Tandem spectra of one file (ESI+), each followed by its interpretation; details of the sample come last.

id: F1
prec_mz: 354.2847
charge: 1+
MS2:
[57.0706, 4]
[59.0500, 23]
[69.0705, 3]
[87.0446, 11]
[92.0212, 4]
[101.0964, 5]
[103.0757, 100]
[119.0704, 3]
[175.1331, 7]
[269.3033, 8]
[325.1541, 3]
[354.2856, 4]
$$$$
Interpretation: Likely formula C17H36O6 ([M+NH4]+, ion C17H40NO6+). Class: Organooxygen compounds. It comes off at 7.3 min.
Peak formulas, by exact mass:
  354.2856 C17H40NO6+ precursor
  175.1331 C9H19O3+
  103.0757 C5H11O2+
  101.0964 C6H13O+
  87.0446 C4H7O2+
  59.0500 C3H7O+
Chance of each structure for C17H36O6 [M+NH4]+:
  CCCCOCCOCCOCOCCOCCOCCCC 0.42
  not listed 0.58

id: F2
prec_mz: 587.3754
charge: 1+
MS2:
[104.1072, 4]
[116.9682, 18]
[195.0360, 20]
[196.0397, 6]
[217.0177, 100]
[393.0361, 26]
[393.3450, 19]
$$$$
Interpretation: No confident match or formula. It comes off at 7.3 min.

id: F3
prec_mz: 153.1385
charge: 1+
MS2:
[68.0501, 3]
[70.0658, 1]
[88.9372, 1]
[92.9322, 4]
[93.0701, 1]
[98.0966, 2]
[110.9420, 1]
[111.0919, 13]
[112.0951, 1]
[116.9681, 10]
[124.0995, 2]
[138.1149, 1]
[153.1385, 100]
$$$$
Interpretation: Composition C9H17N2+; not identified further. It comes off at 7.3 min.
Peak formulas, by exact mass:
  153.1385 C9H17N2+ precursor
  111.0919 C6H11N2+ (loss of C3H6)
  98.0966 C6H12N+ (loss of C3H5N)
  93.0701 C7H9+ (loss of C2H8N2)
  70.0658 C4H8N+ (loss of C5H9N)
  68.0501 C4H6N+ (loss of C5H11N)

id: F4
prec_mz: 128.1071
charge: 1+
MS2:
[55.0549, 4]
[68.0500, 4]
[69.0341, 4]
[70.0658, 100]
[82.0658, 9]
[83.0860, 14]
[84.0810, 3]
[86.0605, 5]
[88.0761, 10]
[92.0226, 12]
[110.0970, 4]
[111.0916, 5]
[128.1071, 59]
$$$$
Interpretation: Composition C7H14NO+; not identified further. It comes off at 7.3 min.
Peak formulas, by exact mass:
  128.1071 C7H14NO+ precursor
  110.0970 C7H12N+ (loss of H2O)
  88.0761 C4H10NO+ (loss of C3H4)
  86.0605 C4H8NO+ (loss of C3H6)
  83.0860 C6H11+ (loss of CH3NO)
  82.0658 C5H8N+ (loss of C2H6O)
  70.0658 C4H8N+ (loss of C3H6O)
  55.0549 C4H7+ (loss of C3H7NO)

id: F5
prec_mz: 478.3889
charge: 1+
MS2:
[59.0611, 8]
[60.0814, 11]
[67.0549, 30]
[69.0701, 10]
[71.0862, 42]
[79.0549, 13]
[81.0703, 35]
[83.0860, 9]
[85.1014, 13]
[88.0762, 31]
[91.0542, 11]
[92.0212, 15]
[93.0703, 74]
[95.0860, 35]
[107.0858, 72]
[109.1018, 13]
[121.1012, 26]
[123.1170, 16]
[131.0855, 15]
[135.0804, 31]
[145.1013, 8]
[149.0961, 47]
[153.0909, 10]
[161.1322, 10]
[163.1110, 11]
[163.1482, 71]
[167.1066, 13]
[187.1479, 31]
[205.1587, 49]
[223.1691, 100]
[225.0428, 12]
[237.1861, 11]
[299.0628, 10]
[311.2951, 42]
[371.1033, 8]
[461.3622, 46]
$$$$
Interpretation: Ion formula probably C29H52NO4+. It comes off at 7.3 min.
Peak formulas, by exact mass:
  461.3622 C29H49O4+ (loss of NH3)
  311.2951 C20H39O2+
  237.1861 C15H25O2+
  223.1691 C14H23O2+
  205.1587 C14H21O+
  187.1479 C14H19+
  167.1066 C10H15O2+
  163.1482 C12H19+
  161.1322 C12H17+
  153.0909 C9H13O2+
  149.0961 C10H13O+
  145.1013 C11H13+
  135.0804 C9H11O+
  131.0855 C10H11+
  123.1170 C9H15+
  121.1012 C9H13+
  109.1018 C8H13+
  107.0858 C8H11+
  95.0860 C7H11+
  93.0703 C7H9+
  91.0542 C7H7+
  85.1014 C6H13+
  83.0860 C6H11+
  81.0703 C6H9+
  79.0549 C6H7+
  71.0862 C5H11+
  69.0701 C5H9+
  67.0549 C5H7+

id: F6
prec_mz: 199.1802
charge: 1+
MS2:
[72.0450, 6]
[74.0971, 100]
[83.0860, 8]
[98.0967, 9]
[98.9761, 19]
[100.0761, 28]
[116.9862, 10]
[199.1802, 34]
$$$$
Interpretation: Likely formula C11H22N2O ([M+H]+, ion C11H23N2O+). It comes off at 7.3 min.
Peak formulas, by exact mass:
  199.1802 C11H23N2O+ precursor
  100.0761 C5H10NO+ (loss of C6H13N)
  98.0967 C6H12N+
  83.0860 C6H11+
  74.0971 C4H12N+
  72.0450 C3H6NO+
Chance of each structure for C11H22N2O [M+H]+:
  3-cyclohexyl-1,1-diethylurea, CCN(CC)C(=O)NC1CCCCC1 0.14
  not listed 0.86

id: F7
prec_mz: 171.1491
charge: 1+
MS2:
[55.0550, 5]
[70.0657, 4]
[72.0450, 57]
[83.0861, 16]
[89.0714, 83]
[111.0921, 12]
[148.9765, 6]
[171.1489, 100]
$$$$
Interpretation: Likely formula C9H18N2O ([M+H]+, ion C9H19N2O+). It comes off at 7.3 min.
Peak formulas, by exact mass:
  171.1489 C9H19N2O+ precursor
  111.0921 C6H11N2+ (loss of C3H8O)
  89.0714 C3H9N2O+ (loss of C6H10)
  83.0861 C6H11+ (loss of C3H8N2O)
  72.0450 C3H6NO+ (loss of C6H13N)
  70.0657 C4H8N+
  55.0550 C4H7+
Chance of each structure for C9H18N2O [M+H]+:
  3-Cyclohexyl-1,1-dimethylurea, CN(C)C(=O)NC1CCCCC1 0.28
  not listed 0.72

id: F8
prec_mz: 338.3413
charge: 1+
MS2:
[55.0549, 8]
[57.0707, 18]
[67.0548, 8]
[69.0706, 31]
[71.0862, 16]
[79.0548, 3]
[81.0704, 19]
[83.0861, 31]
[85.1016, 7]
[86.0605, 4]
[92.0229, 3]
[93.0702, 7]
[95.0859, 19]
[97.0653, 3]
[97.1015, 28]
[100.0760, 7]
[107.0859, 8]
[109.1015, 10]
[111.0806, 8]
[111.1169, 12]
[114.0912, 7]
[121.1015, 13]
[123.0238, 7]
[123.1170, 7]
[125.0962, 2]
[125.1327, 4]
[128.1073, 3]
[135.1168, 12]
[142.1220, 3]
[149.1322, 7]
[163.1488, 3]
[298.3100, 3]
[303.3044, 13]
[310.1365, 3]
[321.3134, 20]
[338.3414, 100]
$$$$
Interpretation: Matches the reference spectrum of FA 22:1 amide: C22H43NO, ion [M+H]+. The chain is known only by its carbons and double bonds. Belongs to fatty acid amide. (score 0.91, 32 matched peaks). It comes off at 7.4 min.
Peak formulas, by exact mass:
  338.3414 C22H44NO+ precursor
  303.3044 C22H39+ (loss of H2O + NH3)
  163.1488 C12H19+
  149.1322 C11H17+
  142.1220 C8H16NO+
  135.1168 C10H15+
  128.1073 C7H14NO+
  125.1327 C9H17+
  125.0962 C8H13O+
  123.1170 C9H15+
  121.1015 C9H13+
  114.0912 C6H12NO+
  111.1169 C8H15+
  111.0806 C7H11O+
  109.1015 C8H13+
  107.0859 C8H11+
  100.0760 C5H10NO+
  97.1015 C7H13+
  97.0653 C6H9O+
  95.0859 C7H11+
  93.0702 C7H9+
  86.0605 C4H8NO+
  85.1016 C6H13+
  83.0861 C6H11+
  81.0704 C6H9+
  79.0548 C6H7+
  71.0862 C5H11+
  69.0706 C5H9+
  67.0548 C5H7+
  57.0707 C4H9+
  55.0549 C4H7+

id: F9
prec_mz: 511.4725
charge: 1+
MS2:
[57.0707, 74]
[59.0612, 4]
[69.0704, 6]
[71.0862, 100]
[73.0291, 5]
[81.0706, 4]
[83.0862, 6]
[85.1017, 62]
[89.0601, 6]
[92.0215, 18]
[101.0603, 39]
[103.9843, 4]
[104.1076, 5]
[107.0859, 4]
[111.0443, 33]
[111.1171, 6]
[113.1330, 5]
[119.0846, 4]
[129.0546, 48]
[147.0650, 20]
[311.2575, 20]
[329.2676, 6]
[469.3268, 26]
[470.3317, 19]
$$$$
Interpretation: Composition C32H63O4+; not identified further. Class: Fatty Acyls. It comes off at 7.4 min.
Peak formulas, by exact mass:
  147.0650 C6H11O4+
  129.0546 C6H9O3+
  113.1330 C8H17+
  111.1171 C8H15+
  111.0443 C6H7O2+
  107.0859 C8H11+
  101.0603 C5H9O2+
  85.1017 C6H13+
  83.0862 C6H11+
  81.0706 C6H9+
  73.0291 C3H5O2+
  71.0862 C5H11+
  69.0704 C5H9+
  57.0707 C4H9+

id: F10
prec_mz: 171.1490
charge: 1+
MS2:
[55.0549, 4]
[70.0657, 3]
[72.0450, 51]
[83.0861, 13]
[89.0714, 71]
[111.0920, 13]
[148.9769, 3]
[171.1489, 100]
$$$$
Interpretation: Likely formula C9H18N2O ([M+H]+, ion C9H19N2O+). It comes off at 7.5 min.
Peak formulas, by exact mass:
  171.1489 C9H19N2O+ precursor
  111.0920 C6H11N2+ (loss of C3H8O)
  89.0714 C3H9N2O+ (loss of C6H10)
  83.0861 C6H11+ (loss of C3H8N2O)
  72.0450 C3H6NO+ (loss of C6H13N)
  70.0657 C4H8N+
  55.0549 C4H7+
Chance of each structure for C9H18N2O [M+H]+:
  3-Cyclohexyl-1,1-dimethylurea, CN(C)C(=O)NC1CCCCC1 0.28
  not listed 0.72

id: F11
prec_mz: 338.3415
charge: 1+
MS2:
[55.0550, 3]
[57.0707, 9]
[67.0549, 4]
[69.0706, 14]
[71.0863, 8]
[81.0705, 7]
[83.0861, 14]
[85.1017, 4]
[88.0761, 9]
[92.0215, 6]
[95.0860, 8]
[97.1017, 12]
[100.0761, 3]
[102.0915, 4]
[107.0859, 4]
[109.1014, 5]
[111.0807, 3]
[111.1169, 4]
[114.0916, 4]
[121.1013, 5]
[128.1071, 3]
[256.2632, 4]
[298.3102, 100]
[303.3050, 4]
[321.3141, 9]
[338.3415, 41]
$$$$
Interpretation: Composition C22H44NO+; not identified further. It comes off at 7.5 min.
Peak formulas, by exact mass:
  338.3415 C22H44NO+ precursor
  303.3050 C22H39+ (loss of H2O + NH3)
  298.3102 C19H40NO+ (loss of C3H4)
  121.1013 C9H13+
  109.1014 C8H13+
  97.1017 C7H13+
  95.0860 C7H11+
  88.0761 C4H10NO+
  85.1017 C6H13+
  83.0861 C6H11+
  81.0705 C6H9+
  71.0863 C5H11+
  69.0706 C5H9+
  57.0707 C4H9+

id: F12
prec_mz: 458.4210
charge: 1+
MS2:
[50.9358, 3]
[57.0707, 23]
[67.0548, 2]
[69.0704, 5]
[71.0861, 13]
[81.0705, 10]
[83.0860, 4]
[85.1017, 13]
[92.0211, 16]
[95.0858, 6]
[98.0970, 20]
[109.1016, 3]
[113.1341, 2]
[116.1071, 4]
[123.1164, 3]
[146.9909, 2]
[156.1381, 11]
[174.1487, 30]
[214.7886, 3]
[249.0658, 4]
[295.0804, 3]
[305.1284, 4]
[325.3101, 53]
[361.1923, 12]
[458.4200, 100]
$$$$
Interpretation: Composition C27H56NO4+; not identified further. It comes off at 7.6 min.
Peak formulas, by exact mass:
  458.4200 C27H56NO4+ precursor
  325.3101 C21H41O2+
  174.1487 C9H20NO2+
  156.1381 C9H18NO+
  123.1164 C9H15+
  116.1071 C6H14NO+
  109.1016 C8H13+
  98.0970 C6H12N+
  95.0858 C7H11+
  85.1017 C6H13+
  83.0860 C6H11+
  81.0705 C6H9+
  71.0861 C5H11+
  69.0704 C5H9+
  67.0548 C5H7+
  57.0707 C4H9+

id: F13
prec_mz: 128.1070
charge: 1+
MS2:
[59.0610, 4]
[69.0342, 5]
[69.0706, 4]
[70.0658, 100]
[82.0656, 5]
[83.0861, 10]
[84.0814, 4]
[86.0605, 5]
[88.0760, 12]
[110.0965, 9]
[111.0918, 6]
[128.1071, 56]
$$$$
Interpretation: Composition C7H14NO+; not identified further. It comes off at 7.6 min.
Peak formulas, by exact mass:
  128.1071 C7H14NO+ precursor
  110.0965 C7H12N+ (loss of H2O)
  88.0760 C4H10NO+ (loss of C3H4)
  86.0605 C4H8NO+ (loss of C3H6)
  83.0861 C6H11+ (loss of CH3NO)
  82.0656 C5H8N+ (loss of C2H6O)
  70.0658 C4H8N+ (loss of C3H6O)
  69.0342 C4H5O+ (loss of C3H9N)

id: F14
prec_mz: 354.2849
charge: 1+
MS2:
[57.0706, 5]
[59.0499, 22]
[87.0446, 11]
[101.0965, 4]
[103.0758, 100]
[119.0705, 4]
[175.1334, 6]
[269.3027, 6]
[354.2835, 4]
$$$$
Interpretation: Likely formula C17H36O6 ([M+NH4]+, ion C17H40NO6+). Class: Organooxygen compounds. It comes off at 7.6 min.
Peak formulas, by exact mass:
  354.2835 C17H40NO6+ precursor
  175.1334 C9H19O3+
  103.0758 C5H11O2+
  87.0446 C4H7O2+
  59.0499 C3H7O+
  57.0706 C4H9+
Chance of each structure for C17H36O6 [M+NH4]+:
  CCCCOCCOCCOCOCCOCCOCCCC 0.42
  not listed 0.58

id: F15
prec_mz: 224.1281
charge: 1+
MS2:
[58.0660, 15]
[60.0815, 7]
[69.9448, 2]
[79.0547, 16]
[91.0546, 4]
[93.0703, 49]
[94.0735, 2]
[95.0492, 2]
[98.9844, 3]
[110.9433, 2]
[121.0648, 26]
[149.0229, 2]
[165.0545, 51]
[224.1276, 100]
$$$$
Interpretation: Composition C12H18NO3+; not identified further. It comes off at 7.6 min.
Peak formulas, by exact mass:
  224.1276 C12H18NO3+ precursor
  165.0545 C9H9O3+ (loss of C3H9N)
  121.0648 C8H9O+
  95.0492 C6H7O+
  93.0703 C7H9+
  91.0546 C7H7+
  79.0547 C6H7+
  60.0815 C3H10N+
  58.0660 C3H8N+
Chance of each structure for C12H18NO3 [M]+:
  tyrosine betaine, C[N+](C)(C)C(Cc1ccc(O)cc1)C(=O)O 0.10
  C[N+](C)(C)CC(OC(=O)O)c1ccccc1 (in silico) 0.05
  not listed 0.85

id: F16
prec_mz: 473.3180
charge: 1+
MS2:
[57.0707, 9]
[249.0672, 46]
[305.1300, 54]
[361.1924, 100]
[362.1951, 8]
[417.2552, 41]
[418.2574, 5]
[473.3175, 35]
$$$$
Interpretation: Likely formula C29H45O3P ([M+H]+, ion C29H46O3P+). Class: Benzene and substituted derivatives. It comes off at 7.6 min.
Peak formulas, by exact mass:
  473.3175 C29H46O3P+ precursor
  417.2552 C25H38O3P+ (loss of C4H8)
  361.1924 C21H30O3P+
  305.1300 C17H22O3P+
  249.0672 C13H14O3P+
  57.0707 C4H9+
Chance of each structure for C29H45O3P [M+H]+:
  CC(C)(C)c1ccc(OP(C)(=O)Oc2ccc(C(C)(C)C)cc2C(C)(C)C)c(C(C)(C)C)c1 0.25
  bis(2,4-ditert-butylphenyl) methyl phosphite, COP(Oc1ccc(C(C)(C)C)cc1C(C)(C)C)Oc1ccc(C(C)(C)C)cc1C(C)(C)C 0.14
  Cc1cc(C(C)(C)C)c(OP(O)Oc2ccc(C(C)(C)C)cc2C(C)(C)C)c(C(C)(C)C)c1 0.11
  not listed 0.50

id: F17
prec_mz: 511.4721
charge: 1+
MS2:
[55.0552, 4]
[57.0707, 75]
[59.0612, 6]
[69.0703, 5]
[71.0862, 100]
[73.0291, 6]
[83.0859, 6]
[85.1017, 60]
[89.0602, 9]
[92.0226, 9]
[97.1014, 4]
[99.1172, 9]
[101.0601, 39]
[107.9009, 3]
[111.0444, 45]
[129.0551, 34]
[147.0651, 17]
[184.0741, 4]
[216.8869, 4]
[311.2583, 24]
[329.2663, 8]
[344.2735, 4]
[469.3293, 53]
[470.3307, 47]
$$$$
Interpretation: Composition C32H63O4+; not identified further. Class: Fatty Acyls. It comes off at 7.6 min.
Peak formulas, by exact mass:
  311.2583 C19H35O3+
  147.0651 C6H11O4+
  129.0551 C6H9O3+
  111.0444 C6H7O2+
  101.0601 C5H9O2+
  99.1172 C7H15+
  85.1017 C6H13+
  83.0859 C6H11+
  73.0291 C3H5O2+
  71.0862 C5H11+
  69.0703 C5H9+
  57.0707 C4H9+
  55.0552 C4H7+

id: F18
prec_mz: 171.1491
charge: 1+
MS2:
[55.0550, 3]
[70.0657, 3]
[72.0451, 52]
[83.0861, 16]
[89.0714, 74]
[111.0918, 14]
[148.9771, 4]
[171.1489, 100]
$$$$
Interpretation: Likely formula C9H18N2O ([M+H]+, ion C9H19N2O+). It comes off at 7.6 min.
Peak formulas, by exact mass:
  171.1489 C9H19N2O+ precursor
  111.0918 C6H11N2+ (loss of C3H8O)
  89.0714 C3H9N2O+ (loss of C6H10)
  83.0861 C6H11+ (loss of C3H8N2O)
  72.0451 C3H6NO+ (loss of C6H13N)
  70.0657 C4H8N+
  55.0550 C4H7+
Chance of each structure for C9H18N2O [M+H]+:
  3-Cyclohexyl-1,1-dimethylurea, CN(C)C(=O)NC1CCCCC1 0.28
  not listed 0.72

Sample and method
Species: Homo sapiens
Mass spectrometer: Q-Exactive MS
Study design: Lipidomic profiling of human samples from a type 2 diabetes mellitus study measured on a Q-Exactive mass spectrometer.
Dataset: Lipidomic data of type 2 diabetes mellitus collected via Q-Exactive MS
